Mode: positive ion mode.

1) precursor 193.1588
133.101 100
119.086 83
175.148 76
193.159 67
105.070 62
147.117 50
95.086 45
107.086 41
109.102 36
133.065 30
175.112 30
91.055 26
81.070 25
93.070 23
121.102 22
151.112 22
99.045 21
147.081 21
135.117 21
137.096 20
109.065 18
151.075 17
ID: Ion formula C13H21O+; adduct and structure open. May be an in-source fragment. It comes off at 563 s.
Annotated peaks: 193.159 = C13H21O+ precursor; 175.148 = C13H19+ (loss of H2O); 151.112 = C10H15O+ (loss of C3H6); 147.117 = C11H15+ (loss of C2H6O); 137.096 = C9H13O+ (loss of C4H8); 135.117 = C10H15+ (loss of C3H6O); 133.101 = C10H13+ (loss of C3H8O); 121.102 = C9H13+ (loss of C4H8O); 119.086 = C9H11+ (loss of C4H10O); 109.102 = C8H13+ (loss of C5H8O); 109.065 = C7H9O+ (loss of C6H12); 107.086 = C8H11+ (loss of C5H10O); 105.070 = C8H9+ (loss of C5H12O); 95.086 = C7H11+ (loss of C6H10O); 93.070 = C7H9+ (loss of C6H12O); 91.055 = C7H7+ (loss of C6H14O); 81.070 = C6H9+ (loss of C7H12O)

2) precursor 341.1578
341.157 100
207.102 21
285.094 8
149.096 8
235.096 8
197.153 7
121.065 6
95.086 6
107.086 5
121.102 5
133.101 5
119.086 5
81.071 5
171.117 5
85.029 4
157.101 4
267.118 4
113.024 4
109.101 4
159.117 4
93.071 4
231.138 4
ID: Likely formula C15H26O7 ([M+Na]+, ion C15H26NaO7+). Class: Carboxylic acids and derivatives. Another ion of the same compound would help confirm this. It comes off at 584 s.
Annotated peaks: 341.157 = C15H26NaO7+ precursor; 235.096 = C11H16NaO4+ (loss of C4H10O3); 207.102 = C12H15O3+ (loss of C3H11NaO4); 171.117 = C13H15+ (loss of C2H11NaO7); 159.117 = C12H15+ (loss of C3H11NaO7); 157.101 = C12H13+ (loss of C3H13NaO7); 149.096 = C10H13O+ (loss of C5H13NaO6); 133.101 = C10H13+; 121.102 = C9H13+; 121.065 = C8H9O+; 119.086 = C9H11+; 113.024 = C5H5O3+; 109.101 = C8H13+; 107.086 = C8H11+; 95.086 = C7H11+; 93.071 = C7H9+; 85.029 = C4H5O2+; 81.071 = C6H9+

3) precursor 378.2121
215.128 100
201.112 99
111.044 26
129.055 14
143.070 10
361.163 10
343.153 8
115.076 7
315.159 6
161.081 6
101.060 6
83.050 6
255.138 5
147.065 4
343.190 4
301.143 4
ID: Likely formula C17H28O8 ([M+NH4]+, ion C17H32NO8+). Class: Carboxylic acids and derivatives. It comes off at 487 s.
Annotated peaks: 215.128 = C11H19O4+ (loss of C6H13NO4); 201.112 = C10H17O4+ (loss of C7H15NO4); 161.081 = C7H13O4+; 147.065 = C6H11O4+; 143.070 = C7H11O3+; 129.055 = C6H9O3+; 115.076 = C6H11O2+; 111.044 = C6H7O2+; 101.060 = C5H9O2+; 83.050 = C5H7O+

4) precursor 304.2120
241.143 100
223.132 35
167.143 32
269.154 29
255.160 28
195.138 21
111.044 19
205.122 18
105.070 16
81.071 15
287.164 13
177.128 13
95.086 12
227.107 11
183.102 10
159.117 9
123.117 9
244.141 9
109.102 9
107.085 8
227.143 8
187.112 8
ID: Likely formula C15H26O5 ([M+NH4]+, ion C15H30NO5+). It comes off at 581 s.
Annotated peaks: 255.160 = C14H23O4+ (loss of CH7NO); 241.143 = C13H21O4+ (loss of C2H9NO); 205.122 = C13H17O2+ (loss of C2H13NO3); 195.138 = C12H19O2+ (loss of C3H11NO3); 187.112 = C13H15O+ (loss of C2H15NO4); 177.128 = C12H17O+ (loss of C3H13NO4); 167.143 = C11H19O+ (loss of C4H11NO4); 159.117 = C12H15+ (loss of C3H15NO5); 123.117 = C9H15+ (loss of C6H15NO5); 111.044 = C6H7O2+ (loss of C9H23NO3); 109.102 = C8H13+ (loss of C7H17NO5); 107.085 = C8H11+ (loss of C7H19NO5); 105.070 = C8H9+ (loss of C7H21NO5); 95.086 = C7H11+; 81.071 = C6H9+

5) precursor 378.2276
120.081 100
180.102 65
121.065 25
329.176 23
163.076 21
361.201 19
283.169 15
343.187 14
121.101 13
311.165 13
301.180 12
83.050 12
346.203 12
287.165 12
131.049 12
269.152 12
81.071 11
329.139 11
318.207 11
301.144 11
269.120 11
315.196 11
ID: Ion formula C21H32NO5+; adduct and structure open. It comes off at 586 s.
Annotated peaks: 361.201 = C21H29O5+ (loss of NH3); 346.203 = C20H28NO4+ (loss of CH4O); 329.176 = C20H25O4+ (loss of CH7NO); 318.207 = C19H28NO3+ (loss of C2H4O2); 315.196 = C20H27O3+ (loss of CH5NO2); 311.165 = C20H23O3+ (loss of CH9NO2); 301.180 = C19H25O3+ (loss of C2H7NO2); 301.144 = C18H21O4+ (loss of C3H11NO); 287.165 = C18H23O3+ (loss of C3H9NO2); 283.169 = C19H23O2+ (loss of C2H9NO3); 180.102 = C10H14NO2+ (loss of C11H18O3); 163.076 = C10H11O2+; 131.049 = C9H7O+; 121.101 = C9H13+; 121.065 = C8H9O+; 120.081 = C8H10N+; 83.050 = C5H7O+; 81.071 = C6H9+

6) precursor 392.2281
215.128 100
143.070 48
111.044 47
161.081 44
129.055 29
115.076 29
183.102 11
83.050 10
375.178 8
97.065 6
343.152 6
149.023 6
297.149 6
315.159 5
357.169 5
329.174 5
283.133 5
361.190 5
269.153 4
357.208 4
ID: Likely formula C18H30O8 ([M+NH4]+, ion C18H34NO8+). It comes off at 567 s.
Annotated peaks: 215.128 = C11H19O4+ (loss of C7H15NO4); 183.102 = C10H15O3+; 161.081 = C7H13O4+; 149.023 = C8H5O3+; 143.070 = C7H11O3+; 129.055 = C6H9O3+; 115.076 = C6H11O2+; 111.044 = C6H7O2+; 97.065 = C6H9O+; 83.050 = C5H7O+

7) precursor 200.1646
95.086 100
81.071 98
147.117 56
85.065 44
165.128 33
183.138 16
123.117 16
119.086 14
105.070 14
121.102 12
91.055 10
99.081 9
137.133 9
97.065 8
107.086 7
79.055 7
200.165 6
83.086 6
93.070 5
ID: Ion formula C11H22NO2+; adduct and structure open. It comes off at 462 s.
Annotated peaks: 200.165 = C11H22NO2+ precursor; 183.138 = C11H19O2+ (loss of NH3); 165.128 = C11H17O+ (loss of H2O + NH3); 147.117 = C11H15+ (loss of 2 H2O + NH3); 137.133 = C10H17+ (loss of CH5NO2); 123.117 = C9H15+ (loss of C2H7NO2); 121.102 = C9H13+ (loss of C2H9NO2); 119.086 = C9H11+ (loss of C2H11NO2); 107.086 = C8H11+ (loss of C3H11NO2); 105.070 = C8H9+ (loss of C3H13NO2); 99.081 = C6H11O+ (loss of C5H11NO); 97.065 = C6H9O+ (loss of C5H13NO); 95.086 = C7H11+ (loss of C4H11NO2); 93.070 = C7H9+ (loss of C4H13NO2); 91.055 = C7H7+ (loss of C4H15NO2); 85.065 = C5H9O+ (loss of C6H13NO); 83.086 = C6H11+ (loss of C5H11NO2); 81.071 = C6H9+ (loss of C5H13NO2); 79.055 = C6H7+ (loss of C5H15NO2)

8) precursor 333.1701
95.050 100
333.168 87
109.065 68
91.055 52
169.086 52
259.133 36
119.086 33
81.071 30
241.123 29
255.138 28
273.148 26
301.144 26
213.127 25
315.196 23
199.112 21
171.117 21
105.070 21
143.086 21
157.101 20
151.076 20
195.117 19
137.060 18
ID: Unknown. It comes off at 551 s.

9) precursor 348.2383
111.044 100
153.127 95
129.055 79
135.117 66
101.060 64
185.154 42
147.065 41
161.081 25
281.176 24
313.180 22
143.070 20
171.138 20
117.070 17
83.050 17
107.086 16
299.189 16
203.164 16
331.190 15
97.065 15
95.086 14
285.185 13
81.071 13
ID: Likely formula C17H30O6 ([M+NH4]+, ion C17H34NO6+). It comes off at 587 s.
Annotated peaks: 281.176 = C16H25O4+ (loss of CH9NO2); 203.164 = C11H23O3+ (loss of C6H11NO3); 185.154 = C11H21O2+ (loss of C6H13NO4); 171.138 = C10H19O2+ (loss of C7H15NO4); 161.081 = C7H13O4+ (loss of C10H21NO2); 153.127 = C10H17O+ (loss of C7H17NO5); 147.065 = C6H11O4+; 143.070 = C7H11O3+; 135.117 = C10H15+; 129.055 = C6H9O3+; 117.070 = C9H9+; 111.044 = C6H7O2+; 107.086 = C8H11+; 101.060 = C5H9O2+; 97.065 = C6H9O+; 95.086 = C7H11+; 83.050 = C5H7O+; 81.071 = C6H9+

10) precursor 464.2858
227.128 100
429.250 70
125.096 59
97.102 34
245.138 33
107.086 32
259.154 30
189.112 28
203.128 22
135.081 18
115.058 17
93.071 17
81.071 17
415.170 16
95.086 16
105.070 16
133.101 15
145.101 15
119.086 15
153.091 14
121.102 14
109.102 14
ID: Likely formula C22H38O9 ([M+NH4]+, ion C22H42NO9+). It comes off at 561 s.
Annotated peaks: 429.250 = C22H37O8+ (loss of H2O + NH3); 259.154 = C13H23O5+; 227.128 = C12H19O4+; 203.128 = C10H19O4+; 189.112 = C9H17O4+; 153.091 = C9H13O2+; 145.101 = C11H13+; 135.081 = C9H11O+; 133.101 = C10H13+; 125.096 = C8H13O+; 121.102 = C9H13+; 119.086 = C9H11+; 109.102 = C8H13+; 107.086 = C8H11+; 105.070 = C8H9+; 97.102 = C7H13+; 95.086 = C7H11+; 93.071 = C7H9+; 81.071 = C6H9+
Chance of each structure for C22H38O9 [M+NH4]+: COC(=O)CCCCCCCC(=O)OCC(O)COC(=O)CCCCCCCC(=O)O (in silico): 5%; COC(=O)CCCCCCCC(=O)OC(CO)COC(=O)CCCCCCCC(=O)O (in silico): 4%; COC(=O)CCCCCCCC(=O)OCC(CO)OC(=O)CCCCCCCC(=O)O (in silico): 4%; something else: 87%

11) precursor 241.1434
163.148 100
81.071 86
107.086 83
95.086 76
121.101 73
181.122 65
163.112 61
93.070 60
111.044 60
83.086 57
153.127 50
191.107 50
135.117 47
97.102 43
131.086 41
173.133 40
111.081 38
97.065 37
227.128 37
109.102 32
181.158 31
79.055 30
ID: Level 3: related to the [M+H-H2O]+ ion of Brassylic acid, O=C(O)CCCCCCCCCCCC(=O)O, with +O -H2 (+13.9793 Da). That gives C13H21O4+. Suggests CH2 oxidized to a carbonyl. The formula is firmer than the structure. It comes off at 547 s.
Annotated peaks: 163.148 = C12H19+ (loss of CH2O4); 163.112 = C11H15O+ (loss of C2H6O3); 135.117 = C10H15+ (loss of C3H6O4); 131.086 = C10H11+ (loss of C3H10O4); 121.101 = C9H13+ (loss of C4H8O4); 111.081 = C7H11O+ (loss of C6H10O3); 111.044 = C6H7O2+ (loss of C7H14O2); 109.102 = C8H13+ (loss of C5H8O4); 107.086 = C8H11+ (loss of C5H10O4); 97.102 = C7H13+ (loss of C6H8O4); 97.065 = C6H9O+ (loss of C7H12O3); 95.086 = C7H11+ (loss of C6H10O4); 93.070 = C7H9+ (loss of C6H12O4); 83.086 = C6H11+ (loss of C7H10O4); 81.071 = C6H9+ (loss of C7H12O4); 79.055 = C6H7+ (loss of C7H14O4)

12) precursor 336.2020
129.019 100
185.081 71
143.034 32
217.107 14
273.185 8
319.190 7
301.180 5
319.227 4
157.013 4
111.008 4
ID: Likely formula C15H26O7 ([M+NH4]+, ion C15H30NO7+). Class: Carboxylic acids and derivatives. It comes off at 585 s.
Annotated peaks: 217.107 = C10H17O5+ (loss of C5H13NO2); 157.013 = C6H5O5+ (loss of C9H25NO2); 143.034 = C6H7O4+ (loss of C9H23NO3); 129.019 = C5H5O4+; 111.008 = C5H3O3+
Chance of each structure for C15H26O7 [M+NH4]+: CCCCOC(=O)CC(O)(CC(=O)OCCCC)C(=O)OC (in silico): 8%; CCCCOC(=O)CC(O)(CC(=O)OC)C(=O)OCCCC (in silico): 4%; something else: 88%

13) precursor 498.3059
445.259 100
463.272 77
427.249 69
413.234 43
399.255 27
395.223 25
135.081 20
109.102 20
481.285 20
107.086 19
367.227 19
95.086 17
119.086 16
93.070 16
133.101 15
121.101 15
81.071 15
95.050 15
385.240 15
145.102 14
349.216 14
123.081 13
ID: Likely formula C26H40O8 ([M+NH4]+, ion C26H44NO8+). It comes off at 580 s.
Annotated peaks: 445.259 = C26H37O6+ (loss of 2 H2O + NH3); 427.249 = C26H35O5+ (loss of H9NO3); 413.234 = C25H33O5+ (loss of CH11NO3); 399.255 = C25H35O4+ (loss of CH9NO4); 395.223 = C25H31O4+ (loss of CH13NO4); 367.227 = C24H31O3+ (loss of C2H13NO5); 145.102 = C11H13+; 135.081 = C9H11O+; 133.101 = C10H13+; 123.081 = C8H11O+; 121.101 = C9H13+; 119.086 = C9H11+; 109.102 = C8H13+; 107.086 = C8H11+; 95.086 = C7H11+; 95.050 = C6H7O+; 93.070 = C7H9+; 81.071 = C6H9+

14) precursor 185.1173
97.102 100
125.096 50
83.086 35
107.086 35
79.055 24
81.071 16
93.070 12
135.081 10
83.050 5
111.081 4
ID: Ion formula C10H17O3+; adduct and structure open. It comes off at 555 s.
Annotated peaks: 135.081 = C9H11O+ (loss of CH6O2); 125.096 = C8H13O+ (loss of C2H4O2); 111.081 = C7H11O+ (loss of C3H6O2); 107.086 = C8H11+ (loss of C2H6O3); 97.102 = C7H13+ (loss of C3H4O3); 93.070 = C7H9+ (loss of C3H8O3); 83.086 = C6H11+ (loss of C4H6O3); 83.050 = C5H7O+ (loss of C5H10O2); 81.071 = C6H9+ (loss of C4H8O3); 79.055 = C6H7+ (loss of C4H10O3)

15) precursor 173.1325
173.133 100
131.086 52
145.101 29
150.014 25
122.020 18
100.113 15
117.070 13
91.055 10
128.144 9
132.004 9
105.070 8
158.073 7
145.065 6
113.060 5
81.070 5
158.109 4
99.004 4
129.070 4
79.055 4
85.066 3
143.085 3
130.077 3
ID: Ion formula C13H17+; adduct and structure open. It comes off at 548 s.
Annotated peaks: 173.133 = C13H17+ precursor; 145.101 = C11H13+ (loss of C2H4); 143.085 = C11H11+ (loss of C2H6); 131.086 = C10H11+ (loss of C3H6); 129.070 = C10H9+ (loss of C3H8); 117.070 = C9H9+ (loss of C4H8); 105.070 = C8H9+ (loss of C5H8); 91.055 = C7H7+ (loss of C6H10); 81.070 = C6H9+ (loss of C7H8); 79.055 = C6H7+ (loss of C7H10)
Chance of each structure for C13H18O [M+H-H2O]+: 1,4,4-trimethyl-2,3-dihydronaphthalen-1-ol, CC1(C)CCC(C)(O)c2ccccc21: 8%; 2-(5,6,7,8-tetrahydronaphthalen-2-yl)propan-2-ol, CC(C)(O)c1ccc2c(c1)CCCC2: 4%; 2-(5,6,7,8-tetrahydronaphthalen-1-yl)propan-2-ol, CC(C)(O)c1cccc2c1CCCC2: 3%; something else: 85%

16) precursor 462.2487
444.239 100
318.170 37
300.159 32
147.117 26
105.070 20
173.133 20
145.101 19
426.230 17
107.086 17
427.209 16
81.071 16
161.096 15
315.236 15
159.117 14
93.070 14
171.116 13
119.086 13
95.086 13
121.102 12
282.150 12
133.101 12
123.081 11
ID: Ion formula C25H36NO7+; adduct and structure open. It comes off at 533 s.
Annotated peaks: 444.239 = C25H34NO6+ (loss of H2O); 426.230 = C25H32NO5+ (loss of 2 H2O); 318.170 = C18H24NO4+ (loss of C7H12O3); 300.159 = C18H22NO3+ (loss of C7H14O4); 282.150 = C18H20NO2+ (loss of C7H16O5); 173.133 = C13H17+; 161.096 = C11H13O+; 159.117 = C12H15+; 147.117 = C11H15+; 145.101 = C11H13+; 133.101 = C10H13+; 123.081 = C8H11O+; 121.102 = C9H13+; 119.086 = C9H11+; 107.086 = C8H11+; 105.070 = C8H9+; 95.086 = C7H11+; 93.070 = C7H9+; 81.071 = C6H9+

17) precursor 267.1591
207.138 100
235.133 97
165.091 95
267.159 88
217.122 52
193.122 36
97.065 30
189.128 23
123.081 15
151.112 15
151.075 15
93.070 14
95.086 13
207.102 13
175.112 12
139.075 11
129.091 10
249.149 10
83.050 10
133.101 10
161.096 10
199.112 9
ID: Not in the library, but it fragments like Methyl jasmonate (CCC=CCC1C(=O)CCC1CC(=O)OC) offset by +42.0106 = +C2H2O. Likely C15H22O4, observed as [M+H]+. The link is tentative. It comes off at 466 s.
Annotated peaks: 267.159 = C15H23O4+ precursor; 249.149 = C15H21O3+ (loss of H2O); 235.133 = C14H19O3+ (loss of CH4O); 217.122 = C14H17O2+ (loss of CH6O2); 207.138 = C13H19O2+ (loss of C2H4O2); 207.102 = C12H15O3+ (loss of C3H8O); 193.122 = C12H17O2+ (loss of C3H6O2); 189.128 = C13H17O+ (loss of C2H6O3); 175.112 = C12H15O+ (loss of C3H8O3); 165.091 = C10H13O2+ (loss of C5H10O2); 161.096 = C11H13O+ (loss of C4H10O3); 151.112 = C10H15O+ (loss of C5H8O3); 151.075 = C9H11O2+ (loss of C6H12O2); 139.075 = C8H11O2+ (loss of C7H12O2); 133.101 = C10H13+ (loss of C5H10O4); 123.081 = C8H11O+ (loss of C7H12O3); 97.065 = C6H9O+ (loss of C9H14O3); 95.086 = C7H11+ (loss of C8H12O4); 93.070 = C7H9+ (loss of C8H14O4); 83.050 = C5H7O+ (loss of C10H16O3)

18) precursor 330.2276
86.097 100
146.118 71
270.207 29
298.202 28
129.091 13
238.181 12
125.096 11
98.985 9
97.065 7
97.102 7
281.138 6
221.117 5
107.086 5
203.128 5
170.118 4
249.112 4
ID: Likely formula C17H31NO5 ([M+H]+, ion C17H32NO5+). Class: Carboxylic acids and derivatives. It comes off at 559 s.
Annotated peaks: 298.202 = C16H28NO4+ (loss of CH4O); 270.207 = C15H28NO3+ (loss of C2H4O2); 238.181 = C14H24NO2+ (loss of C3H8O3); 203.128 = C10H19O4+ (loss of C7H13NO); 170.118 = C9H16NO2+ (loss of C8H16O3); 146.118 = C7H16NO2+ (loss of C10H16O3); 129.091 = C7H13O2+; 125.096 = C8H13O+; 107.086 = C8H11+; 97.102 = C7H13+; 97.065 = C6H9O+; 86.097 = C5H12N+

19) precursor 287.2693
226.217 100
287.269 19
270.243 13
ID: Likely formula C16H34N2O2 ([M+H]+, ion C16H35N2O2+). It comes off at 498 s.
Annotated peaks: 287.269 = C16H35N2O2+ precursor; 270.243 = C16H32NO2+ (loss of NH3); 226.217 = C14H28NO+ (loss of C2H7NO)
Chance of each structure for C16H34N2O2 [M+H]+: N-[2-(2-hydroxyethylamino)ethyl]dodecanamide, CCCCCCCCCCCC(=O)NCCNCCO: 23%; something else: 77%

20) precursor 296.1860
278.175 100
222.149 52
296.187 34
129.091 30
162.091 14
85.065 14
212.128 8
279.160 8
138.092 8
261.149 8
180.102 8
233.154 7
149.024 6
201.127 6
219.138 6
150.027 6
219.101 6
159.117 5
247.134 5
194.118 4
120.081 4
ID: Ion formula C16H26NO4+; adduct and structure open. It comes off at 551 s.
Annotated peaks: 296.187 = C16H26NO4+ precursor; 279.160 = C16H23O4+ (loss of NH3); 278.175 = C16H24NO3+ (loss of H2O); 261.149 = C16H21O3+ (loss of H2O + NH3); 247.134 = C15H19O3+ (loss of CH7NO); 233.154 = C15H21O2+ (loss of CH5NO2); 222.149 = C13H20NO2+ (loss of C3H6O2); 219.138 = C14H19O2+ (loss of C2H7NO2); 219.101 = C13H15O3+ (loss of C3H11NO); 212.128 = C11H18NO3+ (loss of C5H8O); 194.118 = C11H16NO2+ (loss of C5H10O2); 180.102 = C10H14NO2+ (loss of C6H12O2); 162.091 = C10H12NO+ (loss of C6H14O3); 159.117 = C12H15+ (loss of C4H11NO4); 149.024 = C8H5O3+ (loss of C8H21NO); 138.092 = C8H12NO+ (loss of C8H14O3); 129.091 = C7H13O2+ (loss of C9H13NO2); 120.081 = C8H10N+ (loss of C8H16O4); 85.065 = C5H9O+

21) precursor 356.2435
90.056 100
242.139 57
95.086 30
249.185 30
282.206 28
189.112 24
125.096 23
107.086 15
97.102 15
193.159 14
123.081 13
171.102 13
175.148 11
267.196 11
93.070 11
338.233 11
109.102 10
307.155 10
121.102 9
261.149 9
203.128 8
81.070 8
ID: Likely formula C19H33NO5 ([M+H]+, ion C19H34NO5+). Class: Carboxylic acids and derivatives. It comes off at 561 s.
Annotated peaks: 338.233 = C19H32NO4+ (loss of H2O); 267.196 = C16H27O3+ (loss of C3H7NO2); 261.149 = C16H21O3+ (loss of C3H13NO2); 249.185 = C16H25O2+ (loss of C3H9NO3); 242.139 = C12H20NO4+ (loss of C7H14O); 203.128 = C10H19O4+ (loss of C9H15NO); 193.159 = C13H21O+ (loss of C6H13NO4); 189.112 = C9H17O4+ (loss of C10H17NO); 175.148 = C13H19+ (loss of C6H15NO5); 171.102 = C9H15O3+ (loss of C10H19NO2); 125.096 = C8H13O+; 123.081 = C8H11O+; 121.102 = C9H13+; 109.102 = C8H13+; 107.086 = C8H11+; 97.102 = C7H13+; 95.086 = C7H11+; 93.070 = C7H9+; 90.056 = C3H8NO2+; 81.070 = C6H9+

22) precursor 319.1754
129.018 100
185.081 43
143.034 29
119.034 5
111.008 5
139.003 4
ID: Likely formula C15H26O7 ([M+H]+, ion C15H27O7+). Class: Carboxylic acids and derivatives. It comes off at 584 s.
Annotated peaks: 185.081 = C9H13O4+ (loss of C6H14O3); 143.034 = C6H7O4+ (loss of C9H20O3); 129.018 = C5H5O4+ (loss of C10H22O3); 119.034 = C4H7O4+; 111.008 = C5H3O3+
Chance of each structure for C15H26O7 [M+H]+: CCCCOC(=O)CC(O)(CC(=O)OCCCC)C(=O)OC (in silico): 12%; CCCCOC(=O)CC(O)(CC(=O)OC)C(=O)OCCCC (in silico): 7%; CCCCOC(CC(=O)OC)(CC(=O)OCCC)C(=O)OC: 3%; something else: 78%

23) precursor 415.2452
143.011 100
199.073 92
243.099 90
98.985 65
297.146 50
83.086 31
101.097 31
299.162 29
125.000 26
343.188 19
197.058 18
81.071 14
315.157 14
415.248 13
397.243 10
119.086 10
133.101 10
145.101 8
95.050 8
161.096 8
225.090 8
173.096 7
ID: Level 3: C18H39O8P | [M+H]+ | CCCCOCCOP(=O)(OCCOCCCC)OCCOCCC(C)O or isomer. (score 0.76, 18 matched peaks). It comes off at 544 s.
Annotated peaks: 415.248 = C18H40O8P+ precursor; 315.157 = C12H28O7P+ (loss of C6H12O); 299.162 = C12H28O6P+ (loss of C6H12O2); 297.146 = C12H26O6P+ (loss of C6H14O2); 243.099 = C8H20O6P+ (loss of C10H20O2); 225.090 = C8H18O5P+ (loss of C10H22O3); 199.073 = C6H16O5P+; 197.058 = C6H14O5P+; 143.011 = C2H8O5P+; 125.000 = C2H6O4P+; 101.097 = C6H13O+; 98.985 = H4O4P+; 83.086 = C6H11+; 81.071 = C6H9+

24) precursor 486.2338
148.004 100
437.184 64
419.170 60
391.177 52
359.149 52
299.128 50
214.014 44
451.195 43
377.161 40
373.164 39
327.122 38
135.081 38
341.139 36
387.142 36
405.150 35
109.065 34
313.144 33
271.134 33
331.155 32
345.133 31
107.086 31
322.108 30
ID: Ion formula C23H36NO10+; adduct and structure open. It comes off at 480 s.
Annotated peaks: 391.177 = C21H27O7+ (loss of C2H9NO3); 377.161 = C20H25O7+ (loss of C3H11NO3); 341.139 = C20H21O5+ (loss of C3H15NO5); 135.081 = C9H11O+; 109.065 = C7H9O+; 107.086 = C8H11+

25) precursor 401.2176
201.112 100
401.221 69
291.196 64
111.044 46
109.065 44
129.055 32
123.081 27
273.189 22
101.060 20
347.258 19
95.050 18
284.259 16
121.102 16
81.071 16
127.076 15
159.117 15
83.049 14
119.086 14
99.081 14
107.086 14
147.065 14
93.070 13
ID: Ion formula C20H33O8+; adduct and structure open. It comes off at 584 s.
Annotated peaks: 401.221 = C20H33O8+ precursor; 291.196 = C18H27O3+ (loss of C2H6O5); 201.112 = C10H17O4+; 159.117 = C12H15+; 147.065 = C6H11O4+; 129.055 = C6H9O3+; 127.076 = C7H11O2+; 123.081 = C8H11O+; 121.102 = C9H13+; 119.086 = C9H11+; 111.044 = C6H7O2+; 109.065 = C7H9O+; 107.086 = C8H11+; 101.060 = C5H9O2+; 99.081 = C6H11O+; 95.050 = C6H7O+; 93.070 = C7H9+; 83.049 = C5H7O+; 81.071 = C6H9+

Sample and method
Source given for the study: environmental samples
Instrument: Q Exactive
Preparation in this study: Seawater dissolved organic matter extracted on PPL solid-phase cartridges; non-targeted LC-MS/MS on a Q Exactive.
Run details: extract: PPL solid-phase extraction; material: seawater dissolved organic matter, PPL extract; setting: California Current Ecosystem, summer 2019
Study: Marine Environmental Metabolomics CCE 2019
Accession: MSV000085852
